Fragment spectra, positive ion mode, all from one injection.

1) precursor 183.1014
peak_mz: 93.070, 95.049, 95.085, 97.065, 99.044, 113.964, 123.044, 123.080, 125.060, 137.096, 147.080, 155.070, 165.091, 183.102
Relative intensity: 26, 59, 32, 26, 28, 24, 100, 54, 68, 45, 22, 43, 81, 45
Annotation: Composition C10H15O3+; not identified further. Observed at 5.9 min.
Peak assignments: 93.070: C7H9+ loss of C3H6O3 | 95.049: C6H7O+ loss of C4H8O2 | 95.085: C7H11+ loss of C3H4O3 | 97.065: C6H9O+ loss of C4H6O2 | 99.044: C5H7O2+ loss of C5H8O | 123.044: C7H7O2+ loss of C3H8O | 125.060: C7H9O2+ loss of C3H6O | 137.096: C9H13O+ loss of CH2O2 | 147.080: C10H11O+ loss of 2 H2O | 155.070: C8H11O3+ loss of C2H4 | 165.091: C10H13O2+ loss of H2O | 183.102: C10H15O3+ precursor

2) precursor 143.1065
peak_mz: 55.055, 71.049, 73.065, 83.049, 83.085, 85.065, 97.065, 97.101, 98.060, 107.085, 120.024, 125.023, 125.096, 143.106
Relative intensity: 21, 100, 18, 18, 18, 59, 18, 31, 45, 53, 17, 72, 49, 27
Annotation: Composition C8H15O2+; not identified further. Observed at 5.9 min.
Peak assignments: 55.055: C4H7+ loss of C4H8O2 | 71.049: C4H7O+ loss of C4H8O | 73.065: C4H9O+ loss of C4H6O | 83.049: C5H7O+ loss of C3H8O | 83.085: C6H11+ loss of C2H4O2 | 85.065: C5H9O+ loss of C3H6O | 97.065: C6H9O+ loss of C2H6O | 97.101: C7H13+ loss of CH2O2 | 107.085: C8H11+ loss of 2 H2O | 143.106: C8H15O2+ precursor

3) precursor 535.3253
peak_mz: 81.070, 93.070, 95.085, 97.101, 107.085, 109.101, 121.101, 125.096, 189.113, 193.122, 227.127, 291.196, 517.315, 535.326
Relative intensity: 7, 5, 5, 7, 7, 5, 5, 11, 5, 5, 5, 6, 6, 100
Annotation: Formula only (level 4): ion C30H47O8+; adduct uncertain. Observed at 6.0 min.
Peak assignments: 81.070: C6H9+ | 93.070: C7H9+ | 95.085: C7H11+ | 97.101: C7H13+ | 107.085: C8H11+ | 109.101: C8H13+ | 189.113: C9H17O4+ | 193.122: C12H17O2+ | 227.127: C12H19O4+ | 517.315: C30H45O7+ loss of H2O | 535.326: C30H47O8+ precursor

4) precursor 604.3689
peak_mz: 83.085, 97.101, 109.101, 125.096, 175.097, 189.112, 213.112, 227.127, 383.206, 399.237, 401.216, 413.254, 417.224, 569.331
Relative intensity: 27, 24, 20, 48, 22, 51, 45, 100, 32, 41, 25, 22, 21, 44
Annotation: Ion C30H54NO11+, likely [M+NH4]+ of C30H50O11; structure open. Likely class: Glycerolipids. Observed at 6.0 min.
Peak assignments: 83.085: C6H11+ | 97.101: C7H13+ | 109.101: C8H13+ | 175.097: C8H15O4+ | 189.112: C9H17O4+ | 213.112: C11H17O4+ | 227.127: C12H19O4+ | 383.206: C20H31O7+ | 399.237: C21H35O7+ | 401.216: C20H33O8+ | 413.254: C22H37O7+ | 569.331: C30H49O10+ loss of H2O + NH3

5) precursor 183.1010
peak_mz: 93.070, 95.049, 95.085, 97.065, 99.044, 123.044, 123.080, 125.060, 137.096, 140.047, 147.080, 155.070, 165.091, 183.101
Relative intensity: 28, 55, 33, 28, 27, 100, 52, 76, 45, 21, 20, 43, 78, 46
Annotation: Composition C10H15O3+; not identified further. Observed at 6.0 min.
Peak assignments: 93.070: C7H9+ loss of C3H6O3 | 95.049: C6H7O+ loss of C4H8O2 | 95.085: C7H11+ loss of C3H4O3 | 97.065: C6H9O+ loss of C4H6O2 | 99.044: C5H7O2+ loss of C5H8O | 123.044: C7H7O2+ loss of C3H8O | 125.060: C7H9O2+ loss of C3H6O | 137.096: C9H13O+ loss of CH2O2 | 140.047: C7H8O3+• | 147.080: C10H11O+ loss of 2 H2O | 155.070: C8H11O3+ loss of C2H4 | 165.091: C10H13O2+ loss of H2O | 183.101: C10H15O3+ precursor

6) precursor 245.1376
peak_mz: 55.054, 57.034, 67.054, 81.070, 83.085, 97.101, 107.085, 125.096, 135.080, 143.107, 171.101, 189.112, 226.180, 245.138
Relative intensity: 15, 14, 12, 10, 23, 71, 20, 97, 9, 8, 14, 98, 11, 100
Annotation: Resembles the [M+H]+ spectrum of Diethyl 2-methyl-3-oxosuccinate (CCOC(=O)C(=O)C(C)C(=O)OCC, m/z 203.0914); the precursor differs by +C3H6. Ion C12H21O5+, neutral C12H20O5. The formula is firmer than the structure. Observed at 6.1 min.
Peak assignments: 55.054: C4H7+ | 57.034: C3H5O+ | 67.054: C5H7+ | 81.070: C6H9+ | 83.085: C6H11+ | 97.101: C7H13+ | 107.085: C8H11+ | 135.080: C9H11O+ | 171.101: C9H15O3+ loss of C3H6O2 | 189.112: C9H17O4+ loss of C3H4O | 245.138: C12H21O5+ precursor

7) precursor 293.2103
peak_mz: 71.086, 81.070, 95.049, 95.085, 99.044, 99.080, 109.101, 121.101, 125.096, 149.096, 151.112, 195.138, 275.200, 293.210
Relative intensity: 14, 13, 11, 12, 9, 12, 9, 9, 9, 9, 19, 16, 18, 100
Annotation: Composition C18H29O3+; not identified further. Observed at 6.1 min.
Peak assignments: 71.086: C5H11+ | 81.070: C6H9+ | 95.049: C6H7O+ | 95.085: C7H11+ | 99.044: C5H7O2+ | 99.080: C6H11O+ | 109.101: C8H13+ | 149.096: C10H13O+ | 151.112: C10H15O+ | 195.138: C12H19O2+ loss of C6H10O | 275.200: C18H27O2+ loss of H2O | 293.210: C18H29O3+ precursor

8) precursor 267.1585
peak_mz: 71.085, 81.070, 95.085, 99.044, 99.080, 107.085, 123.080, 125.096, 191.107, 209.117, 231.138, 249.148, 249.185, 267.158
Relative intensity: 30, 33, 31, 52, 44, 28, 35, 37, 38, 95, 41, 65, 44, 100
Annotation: Composition C15H23O4+; not identified further. Observed at 6.1 min.
Peak assignments: 71.085: C5H11+ | 81.070: C6H9+ | 95.085: C7H11+ | 99.044: C5H7O2+ | 99.080: C6H11O+ | 107.085: C8H11+ | 191.107: C12H15O2+ loss of C3H8O2 | 209.117: C12H17O3+ loss of C3H6O | 231.138: C15H19O2+ loss of 2 H2O | 249.148: C15H21O3+ loss of H2O | 267.158: C15H23O4+ precursor

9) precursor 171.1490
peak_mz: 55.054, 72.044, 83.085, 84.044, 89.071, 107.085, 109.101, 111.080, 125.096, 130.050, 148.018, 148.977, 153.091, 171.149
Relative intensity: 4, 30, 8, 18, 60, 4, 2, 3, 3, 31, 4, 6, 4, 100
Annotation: Ion C9H19N2O+, likely [M+H]+ of C9H18N2O; structure open. Observed at 6.2 min.
Possible structures for C9H18N2O [M+H]+ (probability): 14% 3-Cyclohexyl-1,1-dimethylurea, CN(C)C(=O)NC1CCCCC1 | 86% not listed
Peak assignments: 55.054: C4H7+ | 72.044: C3H6NO+ loss of C6H13N | 83.085: C6H11+ loss of C3H8N2O | 84.044: C4H6NO+ loss of C5H13N | 89.071: C3H9N2O+ loss of C6H10 | 107.085: C8H11+ loss of CH8N2O | 109.101: C8H13+ loss of CH6N2O | 111.080: C7H11O+ loss of C2H8N2 | 171.149: C9H19N2O+ precursor

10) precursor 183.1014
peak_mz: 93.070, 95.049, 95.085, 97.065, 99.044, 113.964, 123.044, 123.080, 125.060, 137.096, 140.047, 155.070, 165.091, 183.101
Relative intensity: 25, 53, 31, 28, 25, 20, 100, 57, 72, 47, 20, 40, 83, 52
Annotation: Composition C10H15O3+; not identified further. Observed at 6.2 min.
Peak assignments: 93.070: C7H9+ loss of C3H6O3 | 95.049: C6H7O+ loss of C4H8O2 | 95.085: C7H11+ loss of C3H4O3 | 97.065: C6H9O+ loss of C4H6O2 | 99.044: C5H7O2+ loss of C5H8O | 123.044: C7H7O2+ loss of C3H8O | 125.060: C7H9O2+ loss of C3H6O | 137.096: C9H13O+ loss of CH2O2 | 140.047: C7H8O3+• | 155.070: C8H11O3+ loss of C2H4 | 165.091: C10H13O2+ loss of H2O | 183.101: C10H15O3+ precursor

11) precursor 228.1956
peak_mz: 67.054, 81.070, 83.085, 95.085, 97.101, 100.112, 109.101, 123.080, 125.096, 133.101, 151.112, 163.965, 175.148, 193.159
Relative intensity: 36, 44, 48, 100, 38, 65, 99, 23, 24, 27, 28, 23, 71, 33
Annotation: Composition C13H26NO2+; not identified further. Likely class: Fatty Acyls. Observed at 6.3 min.
Peak assignments: 67.054: C5H7+ | 81.070: C6H9+ | 83.085: C6H11+ | 95.085: C7H11+ | 97.101: C7H13+ | 100.112: C6H14N+ | 109.101: C8H13+ | 133.101: C10H13+ loss of C3H13NO2 | 151.112: C10H15O+ loss of C3H11NO | 175.148: C13H19+ loss of 2 H2O + NH3 | 193.159: C13H21O+ loss of H2O + NH3

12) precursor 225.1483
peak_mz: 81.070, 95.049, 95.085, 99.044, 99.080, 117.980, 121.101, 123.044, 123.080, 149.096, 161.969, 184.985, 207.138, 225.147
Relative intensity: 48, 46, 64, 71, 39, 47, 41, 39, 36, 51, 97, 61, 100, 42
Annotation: Ion C13H21O3+, likely [M+H]+ of C13H20O3; structure open. Observed at 6.3 min.
Peak assignments: 81.070: C6H9+ | 95.049: C6H7O+ | 95.085: C7H11+ | 99.044: C5H7O2+ | 99.080: C6H11O+ | 123.044: C7H7O2+ | 149.096: C10H13O+ loss of C3H8O2 | 207.138: C13H19O2+ loss of H2O | 225.147: C13H21O3+ precursor

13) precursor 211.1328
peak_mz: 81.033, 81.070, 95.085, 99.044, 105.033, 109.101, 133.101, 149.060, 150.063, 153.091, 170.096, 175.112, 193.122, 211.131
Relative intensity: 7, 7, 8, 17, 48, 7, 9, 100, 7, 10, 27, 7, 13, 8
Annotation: Composition C12H19O3+; not identified further. Observed at 6.3 min.
Peak assignments: 81.033: C5H5O+ | 81.070: C6H9+ | 95.085: C7H11+ | 99.044: C5H7O2+ | 105.033: C7H5O+ | 109.101: C8H13+ | 133.101: C10H13+ loss of C2H6O3 | 149.060: C9H9O2+ loss of C3H10O | 153.091: C9H13O2+ loss of C3H6O | 175.112: C12H15O+ loss of 2 H2O | 193.122: C12H17O2+ loss of H2O | 211.131: C12H19O3+ precursor

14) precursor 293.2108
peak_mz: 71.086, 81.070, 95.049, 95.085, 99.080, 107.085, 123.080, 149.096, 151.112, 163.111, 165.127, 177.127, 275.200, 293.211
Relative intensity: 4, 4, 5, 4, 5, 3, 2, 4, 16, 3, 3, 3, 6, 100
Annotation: Composition C18H29O3+; not identified further. Observed at 6.3 min.
Peak assignments: 71.086: C5H11+ | 81.070: C6H9+ | 95.049: C6H7O+ | 95.085: C7H11+ | 99.080: C6H11O+ | 107.085: C8H11+ | 149.096: C10H13O+ | 151.112: C10H15O+ | 163.111: C11H15O+ | 165.127: C11H17O+ | 177.127: C12H17O+ | 275.200: C18H27O2+ loss of H2O | 293.211: C18H29O3+ precursor

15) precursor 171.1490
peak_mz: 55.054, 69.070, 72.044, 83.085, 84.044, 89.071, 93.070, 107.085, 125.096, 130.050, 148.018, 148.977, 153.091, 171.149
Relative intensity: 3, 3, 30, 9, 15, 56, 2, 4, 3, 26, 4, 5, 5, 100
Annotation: Ion C9H19N2O+, likely [M+H]+ of C9H18N2O; structure open. Observed at 6.4 min.
Possible structures for C9H18N2O [M+H]+ (probability): 14% 3-Cyclohexyl-1,1-dimethylurea, CN(C)C(=O)NC1CCCCC1 | 86% not listed
Peak assignments: 55.054: C4H7+ | 69.070: C5H9+ | 72.044: C3H6NO+ loss of C6H13N | 83.085: C6H11+ loss of C3H8N2O | 84.044: C4H6NO+ loss of C5H13N | 89.071: C3H9N2O+ loss of C6H10 | 93.070: C7H9+ loss of C2H10N2O | 107.085: C8H11+ loss of CH8N2O | 171.149: C9H19N2O+ precursor

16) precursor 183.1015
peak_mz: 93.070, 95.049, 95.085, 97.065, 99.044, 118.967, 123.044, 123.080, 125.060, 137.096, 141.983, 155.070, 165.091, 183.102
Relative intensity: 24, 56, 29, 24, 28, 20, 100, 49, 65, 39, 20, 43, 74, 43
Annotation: Composition C10H15O3+; not identified further. Observed at 6.4 min.
Peak assignments: 93.070: C7H9+ loss of C3H6O3 | 95.049: C6H7O+ loss of C4H8O2 | 95.085: C7H11+ loss of C3H4O3 | 97.065: C6H9O+ loss of C4H6O2 | 99.044: C5H7O2+ loss of C5H8O | 123.044: C7H7O2+ loss of C3H8O | 125.060: C7H9O2+ loss of C3H6O | 137.096: C9H13O+ loss of CH2O2 | 155.070: C8H11O3+ loss of C2H4 | 165.091: C10H13O2+ loss of H2O | 183.102: C10H15O3+ precursor

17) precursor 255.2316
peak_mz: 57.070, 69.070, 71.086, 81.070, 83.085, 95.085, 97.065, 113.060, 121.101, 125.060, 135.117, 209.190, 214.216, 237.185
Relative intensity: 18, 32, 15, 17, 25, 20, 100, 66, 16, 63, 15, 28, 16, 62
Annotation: Composition C16H31O2+; not identified further. Observed at 6.4 min.
Peak assignments: 57.070: C4H9+ | 69.070: C5H9+ | 71.086: C5H11+ | 81.070: C6H9+ | 83.085: C6H11+ | 95.085: C7H11+ | 97.065: C6H9O+ | 113.060: C6H9O2+ | 135.117: C10H15+ | 209.190: C14H25O+ loss of C2H6O

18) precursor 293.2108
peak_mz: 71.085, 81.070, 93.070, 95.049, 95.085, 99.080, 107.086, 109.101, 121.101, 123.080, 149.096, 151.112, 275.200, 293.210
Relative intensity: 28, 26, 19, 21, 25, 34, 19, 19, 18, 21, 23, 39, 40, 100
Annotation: Composition C18H29O3+; not identified further. Observed at 6.5 min.
Peak assignments: 71.085: C5H11+ | 81.070: C6H9+ | 93.070: C7H9+ | 95.049: C6H7O+ | 95.085: C7H11+ | 99.080: C6H11O+ | 107.086: C8H11+ | 109.101: C8H13+ | 149.096: C10H13O+ | 151.112: C10H15O+ | 275.200: C18H27O2+ loss of H2O | 293.210: C18H29O3+ precursor

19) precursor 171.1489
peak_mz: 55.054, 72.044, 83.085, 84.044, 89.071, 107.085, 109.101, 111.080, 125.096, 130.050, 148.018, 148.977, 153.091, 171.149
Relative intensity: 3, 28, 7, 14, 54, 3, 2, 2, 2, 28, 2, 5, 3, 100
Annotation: Ion C9H19N2O+, likely [M+H]+ of C9H18N2O; structure open. Observed at 6.5 min.
Possible structures for C9H18N2O [M+H]+ (probability): 14% 3-Cyclohexyl-1,1-dimethylurea, CN(C)C(=O)NC1CCCCC1 | 86% not listed
Peak assignments: 55.054: C4H7+ | 72.044: C3H6NO+ loss of C6H13N | 83.085: C6H11+ loss of C3H8N2O | 84.044: C4H6NO+ loss of C5H13N | 89.071: C3H9N2O+ loss of C6H10 | 107.085: C8H11+ loss of CH8N2O | 109.101: C8H13+ loss of CH6N2O | 111.080: C7H11O+ loss of C2H8N2 | 171.149: C9H19N2O+ precursor

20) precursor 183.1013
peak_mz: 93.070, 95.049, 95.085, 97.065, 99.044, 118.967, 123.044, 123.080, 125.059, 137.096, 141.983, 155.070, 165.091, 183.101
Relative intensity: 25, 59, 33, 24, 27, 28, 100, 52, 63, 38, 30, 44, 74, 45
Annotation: Composition C10H15O3+; not identified further. Observed at 6.6 min.
Peak assignments: 93.070: C7H9+ loss of C3H6O3 | 95.049: C6H7O+ loss of C4H8O2 | 95.085: C7H11+ loss of C3H4O3 | 97.065: C6H9O+ loss of C4H6O2 | 99.044: C5H7O2+ loss of C5H8O | 123.044: C7H7O2+ loss of C3H8O | 125.059: C7H9O2+ loss of C3H6O | 137.096: C9H13O+ loss of CH2O2 | 155.070: C8H11O3+ loss of C2H4 | 165.091: C10H13O2+ loss of H2O | 183.101: C10H15O3+ precursor

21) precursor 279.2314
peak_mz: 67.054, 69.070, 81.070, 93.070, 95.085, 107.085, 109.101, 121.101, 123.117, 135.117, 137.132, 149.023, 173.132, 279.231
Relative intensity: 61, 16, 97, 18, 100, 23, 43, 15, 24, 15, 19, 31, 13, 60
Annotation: Composition C18H31O2+; not identified further. Likely class: Fatty Acyls. Observed at 6.6 min.
Peak assignments: 67.054: C5H7+ | 69.070: C5H9+ | 81.070: C6H9+ | 93.070: C7H9+ | 95.085: C7H11+ | 107.085: C8H11+ | 109.101: C8H13+ | 123.117: C9H15+ | 135.117: C10H15+ | 137.132: C10H17+ | 279.231: C18H31O2+ precursor

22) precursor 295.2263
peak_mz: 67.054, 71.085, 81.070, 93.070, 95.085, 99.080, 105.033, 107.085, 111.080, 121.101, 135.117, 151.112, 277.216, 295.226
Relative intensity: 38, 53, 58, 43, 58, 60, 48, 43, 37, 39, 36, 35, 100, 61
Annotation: Composition C18H31O3+; not identified further. Observed at 6.6 min.
Peak assignments: 67.054: C5H7+ | 71.085: C5H11+ | 81.070: C6H9+ | 93.070: C7H9+ | 95.085: C7H11+ | 99.080: C6H11O+ | 105.033: C7H5O+ | 107.085: C8H11+ | 111.080: C7H11O+ | 135.117: C10H15+ | 151.112: C10H15O+ | 277.216: C18H29O2+ loss of H2O | 295.226: C18H31O3+ precursor

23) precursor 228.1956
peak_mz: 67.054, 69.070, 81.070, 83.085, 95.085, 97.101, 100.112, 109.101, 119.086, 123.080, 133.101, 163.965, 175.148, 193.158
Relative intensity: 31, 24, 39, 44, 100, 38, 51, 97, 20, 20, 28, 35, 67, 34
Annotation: Composition C13H26NO2+; not identified further. Observed at 6.6 min.
Peak assignments: 67.054: C5H7+ | 69.070: C5H9+ | 81.070: C6H9+ | 83.085: C6H11+ | 95.085: C7H11+ | 97.101: C7H13+ | 100.112: C6H14N+ | 109.101: C8H13+ | 119.086: C9H11+ | 133.101: C10H13+ loss of C3H13NO2 | 175.148: C13H19+ loss of 2 H2O + NH3 | 193.158: C13H21O+ loss of H2O + NH3

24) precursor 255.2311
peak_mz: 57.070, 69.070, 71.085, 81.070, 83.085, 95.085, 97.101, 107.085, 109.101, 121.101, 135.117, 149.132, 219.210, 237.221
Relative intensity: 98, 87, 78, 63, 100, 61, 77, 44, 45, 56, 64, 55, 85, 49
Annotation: Composition C16H31O2+; not identified further. Likely class: Fatty Acyls. Observed at 6.8 min.
Peak assignments: 57.070: C4H9+ | 69.070: C5H9+ | 71.085: C5H11+ | 81.070: C6H9+ | 83.085: C6H11+ | 95.085: C7H11+ | 97.101: C7H13+ | 107.085: C8H11+ | 109.101: C8H13+ | 135.117: C10H15+ | 219.210: C16H27+ loss of 2 H2O | 237.221: C16H29O+ loss of H2O

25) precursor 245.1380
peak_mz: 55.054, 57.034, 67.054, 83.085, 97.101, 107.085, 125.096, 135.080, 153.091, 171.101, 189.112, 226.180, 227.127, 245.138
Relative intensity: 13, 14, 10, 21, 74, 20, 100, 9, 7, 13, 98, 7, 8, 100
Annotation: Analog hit: Diethyl 2-methyl-3-oxosuccinate | CCOC(=O)C(=O)C(C)C(=O)OCC | [M+H]+ | delta +42.0470 | +C3H6. Formula C12H20O5, [M+H]+. The formula is firmer than the structure. Observed at 7.0 min.
Peak assignments: 55.054: C4H7+ | 57.034: C3H5O+ | 67.054: C5H7+ | 83.085: C6H11+ | 97.101: C7H13+ | 107.085: C8H11+ | 135.080: C9H11O+ | 153.091: C9H13O2+ loss of C3H8O3 | 171.101: C9H15O3+ loss of C3H6O2 | 189.112: C9H17O4+ loss of C3H4O | 245.138: C12H21O5+ precursor

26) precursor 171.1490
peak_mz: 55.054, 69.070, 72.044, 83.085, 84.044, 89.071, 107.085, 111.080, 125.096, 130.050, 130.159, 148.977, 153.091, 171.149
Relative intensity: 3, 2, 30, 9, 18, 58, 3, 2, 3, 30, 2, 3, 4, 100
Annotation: Ion C9H19N2O+, likely [M+H]+ of C9H18N2O; structure open. Observed at 7.0 min.
Possible structures for C9H18N2O [M+H]+ (probability): 14% 3-Cyclohexyl-1,1-dimethylurea, CN(C)C(=O)NC1CCCCC1 | 86% not listed
Peak assignments: 55.054: C4H7+ | 72.044: C3H6NO+ loss of C6H13N | 83.085: C6H11+ loss of C3H8N2O | 84.044: C4H6NO+ loss of C5H13N | 89.071: C3H9N2O+ loss of C6H10 | 107.085: C8H11+ loss of CH8N2O | 171.149: C9H19N2O+ precursor

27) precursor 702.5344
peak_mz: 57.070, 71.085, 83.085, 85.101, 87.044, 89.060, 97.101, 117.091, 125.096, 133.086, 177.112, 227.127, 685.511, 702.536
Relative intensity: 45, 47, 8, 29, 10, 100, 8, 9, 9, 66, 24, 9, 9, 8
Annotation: Ion C35H76NO12+, likely [M+NH4]+ of C35H72O12; structure open. Likely class: Organooxygen compounds. Observed at 7.1 min.
Possible structures for C35H72O12 [M+NH4]+ (probability): 30% CCCCCCCCCCCCCOCCOCCOCCOCCOCCOCCOCCOCCOCCOCCOCCO | 8% CC(C)CCCCCCCCCCOCCOCCOCCOCCOCCOCCOCCOCCOCCOCCOCCO | 62% not listed
Peak assignments: 57.070: C4H9+ | 71.085: C5H11+ | 83.085: C6H11+ | 85.101: C6H13+ | 87.044: C4H7O2+ | 89.060: C4H9O2+ | 97.101: C7H13+ | 117.091: C6H13O2+ | 133.086: C6H13O3+ | 177.112: C8H17O4+ | 227.127: C12H19O4+ | 685.511: C35H73O12+ loss of NH3 | 702.536: C35H76NO12+ precursor

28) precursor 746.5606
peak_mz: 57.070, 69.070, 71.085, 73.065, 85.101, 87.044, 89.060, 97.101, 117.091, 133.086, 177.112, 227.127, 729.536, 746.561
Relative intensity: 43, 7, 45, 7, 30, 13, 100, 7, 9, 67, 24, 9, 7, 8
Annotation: Ion C37H80NO13+, likely [M+NH4]+ of C37H76O13; structure open. Likely class: Organooxygen compounds. Observed at 7.1 min.
Possible structures for C37H76O13 [M+NH4]+ (probability): 30% CCCCCCCCCCCCCOCCOCCOCCOCCOCCOCCOCCOCCOCCOCCOCCOCCO | 6% CC(C)CCCCCCCCCCOCCOCCOCCOCCOCCOCCOCCOCCOCCOCCOCCOCCO | 64% not listed
Peak assignments: 57.070: C4H9+ | 69.070: C5H9+ | 71.085: C5H11+ | 73.065: C4H9O+ | 85.101: C6H13+ | 87.044: C4H7O2+ | 89.060: C4H9O2+ | 97.101: C7H13+ | 117.091: C6H13O2+ | 133.086: C6H13O3+ | 177.112: C8H17O4+ | 227.127: C12H19O4+ | 729.536: C37H77O13+ loss of NH3 | 746.561: C37H80NO13+ precursor

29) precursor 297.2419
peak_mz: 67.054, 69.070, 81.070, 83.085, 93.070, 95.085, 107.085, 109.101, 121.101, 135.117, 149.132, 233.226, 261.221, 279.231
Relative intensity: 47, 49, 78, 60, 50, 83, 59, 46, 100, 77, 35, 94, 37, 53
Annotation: Composition C18H33O3+; not identified further. Observed at 7.1 min.
Peak assignments: 67.054: C5H7+ | 69.070: C5H9+ | 81.070: C6H9+ | 83.085: C6H11+ | 93.070: C7H9+ | 95.085: C7H11+ | 107.085: C8H11+ | 109.101: C8H13+ | 135.117: C10H15+ | 149.132: C11H17+ | 233.226: C17H29+ loss of CH2O2 + H2O | 261.221: C18H29O+ loss of 2 H2O | 279.231: C18H31O2+ loss of H2O

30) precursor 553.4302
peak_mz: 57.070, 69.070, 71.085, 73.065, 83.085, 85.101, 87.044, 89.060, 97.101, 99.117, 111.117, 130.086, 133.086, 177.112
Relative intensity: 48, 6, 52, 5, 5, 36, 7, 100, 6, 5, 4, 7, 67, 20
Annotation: Ion C29H61O9+, likely [M+H]+ of C29H60O9; structure open. Likely class: Organooxygen compounds. Observed at 7.2 min.
Possible structures for C29H60O9 [M+H]+ (probability): 27% CCCCCCCCCCCCCOCCOCCOCCOCCOCCOCCOCCOCCO | 3% CCCCCCC(C)CCCCCOCCOCCOCCOCCOCCOCCOCCOCCO (in silico) | 70% not listed
Peak assignments: 57.070: C4H9+ | 69.070: C5H9+ | 71.085: C5H11+ | 73.065: C4H9O+ | 83.085: C6H11+ | 85.101: C6H13+ | 87.044: C4H7O2+ | 89.060: C4H9O2+ | 97.101: C7H13+ | 99.117: C7H15+ | 111.117: C8H15+ | 133.086: C6H13O3+ | 177.112: C8H17O4+

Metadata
Acquired on: Q Exactive
Method: C18 positive ESI Q Exactive Plus
Run type: blank
Data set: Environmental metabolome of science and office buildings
Tags: built environment
MassIVE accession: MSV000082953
